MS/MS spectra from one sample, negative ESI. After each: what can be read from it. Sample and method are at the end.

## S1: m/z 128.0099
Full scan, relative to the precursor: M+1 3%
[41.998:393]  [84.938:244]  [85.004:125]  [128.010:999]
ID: Composition C3H2N3O3-; not identified further. Estimated probability 1.00. It comes off at 6.3 min. Collision energy 30.

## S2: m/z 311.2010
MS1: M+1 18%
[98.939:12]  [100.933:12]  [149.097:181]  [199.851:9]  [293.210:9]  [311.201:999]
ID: C21H27O2-; most likely C21H28O2 as [M-H]-. No structure assigned. Likely class: Benzene and substituted derivatives. Estimated probability 1.00. It comes off at 6.1 min. Collision energy 30.
Chance of each structure for C21H28O2 [M-H]-: 2-[(3,5-diethyl-2-hydroxyphenyl)methyl]-4,6-diethylphenol, CCc1cc(CC)c(O)c(Cc2cc(CC)cc(CC)c2O)c1 0.10; 4-tert-butyl-2-[(5-tert-butyl-2-hydroxyphenyl)methyl]phenol, CC(C)(C)c1ccc(O)c(Cc2cc(C(C)(C)C)ccc2O)c1 0.07; 2-tert-butyl-6-[(3-tert-butyl-2-hydroxyphenyl)methyl]phenol, CC(C)(C)c1cccc(Cc2cccc(C(C)(C)C)c2O)c1O 0.05; 2-tert-butyl-4-[(3-tert-butyl-4-hydroxyphenyl)methyl]phenol, CC(C)(C)c1cc(Cc2ccc(O)c(C(C)(C)C)c2)ccc1O 0.04; Cc1cc(O)c(C(C)C)cc1Cc1cc(C(C)C)c(O)cc1C 0.04; other 0.70

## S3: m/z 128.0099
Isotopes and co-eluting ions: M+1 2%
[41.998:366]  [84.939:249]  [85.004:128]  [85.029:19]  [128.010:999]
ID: Composition C3H2N3O3-; not identified further. Estimated probability 1.00. It comes off at 6.2 min. Collision energy 30.

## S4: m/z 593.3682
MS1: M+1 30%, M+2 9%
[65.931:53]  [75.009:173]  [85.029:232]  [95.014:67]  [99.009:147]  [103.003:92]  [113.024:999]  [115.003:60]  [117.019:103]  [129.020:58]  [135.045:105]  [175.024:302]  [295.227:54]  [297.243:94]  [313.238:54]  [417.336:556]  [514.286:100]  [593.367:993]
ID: Composition C33H53O9-; not identified further. Estimated probability 0.98. It comes off at 6.1 min. Collision energy 30.

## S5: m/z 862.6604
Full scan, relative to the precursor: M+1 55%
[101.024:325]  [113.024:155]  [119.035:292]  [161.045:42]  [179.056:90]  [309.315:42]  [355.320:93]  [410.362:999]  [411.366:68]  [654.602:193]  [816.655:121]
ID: Composition C47H92NO12-; not identified further. Estimated probability 0.98. It comes off at 6.4 min. Collision energy 30.

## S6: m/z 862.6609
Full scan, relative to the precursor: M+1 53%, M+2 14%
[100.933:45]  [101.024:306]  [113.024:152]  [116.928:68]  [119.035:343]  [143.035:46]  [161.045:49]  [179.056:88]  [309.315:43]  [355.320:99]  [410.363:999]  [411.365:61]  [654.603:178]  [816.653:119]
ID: Composition C47H92NO12-; not identified further. Estimated probability 0.98. It comes off at 6.2 min. Collision energy 30.

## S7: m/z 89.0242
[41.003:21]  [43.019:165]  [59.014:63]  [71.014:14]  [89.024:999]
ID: Composition C3H5O3-; not identified further. Estimated probability 1.00. It comes off at 6.4 min. Collision energy 30.

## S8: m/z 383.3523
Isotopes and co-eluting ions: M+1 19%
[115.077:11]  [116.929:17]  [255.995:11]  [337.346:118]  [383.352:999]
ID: Composition C24H47O3-; not identified further. Likely class: Fatty Acyls. Estimated probability 0.99. It comes off at 6.2 min. Collision energy 30.

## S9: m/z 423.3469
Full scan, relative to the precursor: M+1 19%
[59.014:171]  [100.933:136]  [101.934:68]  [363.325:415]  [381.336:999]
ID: Composition C26H47O4-; not identified further. Likely class: Fatty Acyls. Estimated probability 1.00. It comes off at 6.2 min. Collision energy 30.

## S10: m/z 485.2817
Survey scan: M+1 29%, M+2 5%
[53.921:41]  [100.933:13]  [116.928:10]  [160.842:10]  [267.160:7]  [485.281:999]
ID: No annotation. It comes off at 6.2 min. Collision energy 30.

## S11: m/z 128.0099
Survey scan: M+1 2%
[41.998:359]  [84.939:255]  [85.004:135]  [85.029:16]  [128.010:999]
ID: Composition C3H2N3O3-; not identified further. Estimated probability 1.00. It comes off at 6.2 min. Collision energy 30.

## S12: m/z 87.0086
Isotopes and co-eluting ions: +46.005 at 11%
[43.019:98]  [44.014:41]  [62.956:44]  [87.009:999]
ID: Composition C3H3O3-; not identified further. Estimated probability 0.98. It comes off at 6.2 min. Collision energy 30.

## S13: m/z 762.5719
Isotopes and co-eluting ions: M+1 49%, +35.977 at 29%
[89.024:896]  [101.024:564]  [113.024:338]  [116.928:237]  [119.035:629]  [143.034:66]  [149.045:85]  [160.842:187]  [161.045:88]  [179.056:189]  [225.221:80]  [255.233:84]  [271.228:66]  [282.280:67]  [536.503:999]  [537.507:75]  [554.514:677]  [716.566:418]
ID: Composition C41H80NO11-; not identified further. Estimated probability 0.99. It comes off at 6.2 min. Collision energy 30.

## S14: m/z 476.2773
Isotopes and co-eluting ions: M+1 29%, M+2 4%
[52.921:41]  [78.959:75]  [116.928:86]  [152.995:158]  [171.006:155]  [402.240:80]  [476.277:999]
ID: Composition C23H43NO7P-; not identified further. Likely class: Glycerophospholipids. Estimated probability 0.91. It comes off at 6.1 min. Collision energy 30.

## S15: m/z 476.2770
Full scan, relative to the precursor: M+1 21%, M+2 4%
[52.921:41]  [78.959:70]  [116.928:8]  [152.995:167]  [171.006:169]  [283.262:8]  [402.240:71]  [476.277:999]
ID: Composition C23H43NO7P-; not identified further. Estimated probability 0.91. It comes off at 6.4 min. Collision energy 30.

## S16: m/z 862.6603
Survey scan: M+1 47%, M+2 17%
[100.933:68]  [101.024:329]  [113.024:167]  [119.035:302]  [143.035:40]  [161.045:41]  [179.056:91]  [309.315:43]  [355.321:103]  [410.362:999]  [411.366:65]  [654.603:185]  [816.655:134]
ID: Composition C47H92NO12-; not identified further. Estimated probability 0.98. It comes off at 6.3 min. Collision energy 30.

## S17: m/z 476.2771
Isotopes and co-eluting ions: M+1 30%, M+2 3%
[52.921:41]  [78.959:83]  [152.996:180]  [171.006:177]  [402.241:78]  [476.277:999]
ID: Composition C23H43NO7P-; not identified further. Likely class: Glycerophospholipids. Estimated probability 0.99. It comes off at 6.2 min. Collision energy 30.

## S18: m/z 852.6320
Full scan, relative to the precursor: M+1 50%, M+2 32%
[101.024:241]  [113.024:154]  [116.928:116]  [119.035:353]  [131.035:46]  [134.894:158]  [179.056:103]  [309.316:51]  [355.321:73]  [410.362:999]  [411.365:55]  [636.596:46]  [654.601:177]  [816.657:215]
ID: Lipid HexCer 40:0;O4 (C46H91NO10, [M+Cl]-); chains and positions are not fixed. Estimated probability 0.94. It comes off at 6.2 min. Collision energy 30.

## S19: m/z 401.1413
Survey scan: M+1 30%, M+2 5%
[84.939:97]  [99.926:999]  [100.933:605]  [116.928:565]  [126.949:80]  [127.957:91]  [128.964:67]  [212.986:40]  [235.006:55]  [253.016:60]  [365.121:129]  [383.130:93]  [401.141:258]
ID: No annotation. It comes off at 6.4 min. Collision energy 30.

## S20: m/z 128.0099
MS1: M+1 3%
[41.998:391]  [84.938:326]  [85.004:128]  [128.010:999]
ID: Composition C3H2N3O3-; not identified further. Estimated probability 1.00. It comes off at 6.4 min. Collision energy 30.

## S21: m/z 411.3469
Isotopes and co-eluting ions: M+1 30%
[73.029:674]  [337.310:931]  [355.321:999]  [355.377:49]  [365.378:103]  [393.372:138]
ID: Composition C25H47O4-; not identified further. Estimated probability 1.00. It comes off at 6.4 min. Collision energy 30.

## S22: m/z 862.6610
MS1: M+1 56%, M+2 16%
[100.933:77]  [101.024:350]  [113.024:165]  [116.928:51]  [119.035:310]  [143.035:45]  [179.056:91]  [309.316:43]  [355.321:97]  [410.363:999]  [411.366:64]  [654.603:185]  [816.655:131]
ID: Composition C47H92NO12-; not identified further. Estimated probability 0.98. It comes off at 6.2 min. Collision energy 30.

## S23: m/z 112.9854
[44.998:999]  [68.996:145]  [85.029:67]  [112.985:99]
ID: Composition C2H2NaO4-; not identified further. This ion alone may not settle the call. Estimated probability 0.90. It comes off at 6.1 min. Collision energy 30.

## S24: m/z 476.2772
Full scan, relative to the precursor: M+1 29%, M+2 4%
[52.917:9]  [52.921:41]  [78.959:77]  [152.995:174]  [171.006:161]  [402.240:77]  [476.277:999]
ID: Composition C23H43NO7P-; not identified further. Likely class: Glycerophospholipids. Estimated probability 0.99. It comes off at 6.3 min. Collision energy 30.

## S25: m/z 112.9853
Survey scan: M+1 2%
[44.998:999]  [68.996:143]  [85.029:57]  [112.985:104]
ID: Composition C2H2NaO4-; not identified further. This ion alone may not settle the call. Estimated probability 0.90. It comes off at 6.2 min. Collision energy 30.

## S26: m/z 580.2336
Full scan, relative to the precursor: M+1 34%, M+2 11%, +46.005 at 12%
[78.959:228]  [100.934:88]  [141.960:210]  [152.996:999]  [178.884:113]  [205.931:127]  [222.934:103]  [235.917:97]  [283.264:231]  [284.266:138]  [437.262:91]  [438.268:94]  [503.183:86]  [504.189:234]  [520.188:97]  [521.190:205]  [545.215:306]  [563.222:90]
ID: Unknown. It comes off at 6.2 min. Collision energy 30.

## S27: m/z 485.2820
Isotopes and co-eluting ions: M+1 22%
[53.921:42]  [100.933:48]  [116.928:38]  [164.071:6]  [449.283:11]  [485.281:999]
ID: Unknown. It comes off at 6.3 min. Collision energy 30.

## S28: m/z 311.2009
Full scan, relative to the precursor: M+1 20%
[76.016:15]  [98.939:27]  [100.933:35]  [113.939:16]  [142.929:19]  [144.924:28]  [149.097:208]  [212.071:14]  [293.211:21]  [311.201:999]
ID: C21H27O2-; most likely C21H28O2 as [M-H]-. No structure assigned. Likely class: Benzene and substituted derivatives. Estimated probability 0.97. It comes off at 6.2 min. Collision energy 30.
Chance of each structure for C21H28O2 [M-H]-: 2-[(3,5-diethyl-2-hydroxyphenyl)methyl]-4,6-diethylphenol, CCc1cc(CC)c(O)c(Cc2cc(CC)cc(CC)c2O)c1 0.10; 4-tert-butyl-2-[(5-tert-butyl-2-hydroxyphenyl)methyl]phenol, CC(C)(C)c1ccc(O)c(Cc2cc(C(C)(C)C)ccc2O)c1 0.07; 2-tert-butyl-6-[(3-tert-butyl-2-hydroxyphenyl)methyl]phenol, CC(C)(C)c1cccc(Cc2cccc(C(C)(C)C)c2O)c1O 0.05; 2-tert-butyl-4-[(3-tert-butyl-4-hydroxyphenyl)methyl]phenol, CC(C)(C)c1cc(Cc2ccc(O)c(C(C)(C)C)c2)ccc1O 0.04; Cc1cc(O)c(C(C)C)cc1Cc1cc(C(C)C)c(O)cc1C 0.04; other 0.70

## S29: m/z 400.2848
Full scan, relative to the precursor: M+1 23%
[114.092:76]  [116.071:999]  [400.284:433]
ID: C25H38NO3-; most likely C25H39NO3 as [M-H]-. No structure assigned. Estimated probability 0.86. It comes off at 6.2 min. Collision energy 30.

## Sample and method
Organism: Mus musculus
Mass spectrometer: Thermo Orbitrap Exploris 120
Preparation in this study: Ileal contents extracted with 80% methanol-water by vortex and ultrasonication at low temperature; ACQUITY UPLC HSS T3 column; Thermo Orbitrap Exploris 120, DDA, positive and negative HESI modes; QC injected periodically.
Time: 8 weeks
Strain: C57BL/6J
Treatment: sodium fluoride (gavage)
Dose: 12 mg/kg
Extract: 80% methanol-water
Material: ileal contents
Dataset: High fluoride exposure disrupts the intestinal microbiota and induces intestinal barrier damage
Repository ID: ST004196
